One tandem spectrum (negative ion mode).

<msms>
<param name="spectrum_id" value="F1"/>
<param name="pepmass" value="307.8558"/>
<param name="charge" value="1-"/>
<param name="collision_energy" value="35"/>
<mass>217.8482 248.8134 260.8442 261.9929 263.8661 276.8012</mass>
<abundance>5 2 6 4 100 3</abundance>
<ion>"" "" "" "" "C6H4Br2NO-" ""</ion>
</msms>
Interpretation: Composition C7H4Br2NO3-; not identified further. RT = 472 s.
Ranked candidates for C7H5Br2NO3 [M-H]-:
- 2-amino-4,6-dibromo-3-hydroxybenzoic acid, Nc1c(O)c(Br)cc(Br)c1C(=O)O: 0.21
- 4-amino-3,5-dibromo-2-hydroxybenzoic acid, Nc1c(Br)cc(C(=O)O)c(O)c1Br: 0.05
- something else: 0.74

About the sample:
Listed for the study as a whole: Petroselinum crispum, blank sample
Mass spectrometer: LTQ-FT (Thermo Fisher Scientific)
Sample: tissue: root; organism: Petroselinum crispum; treatment: cultivation shelf grown; cultivar: Paramount
Title: LC-MS analysis of parsley
Repository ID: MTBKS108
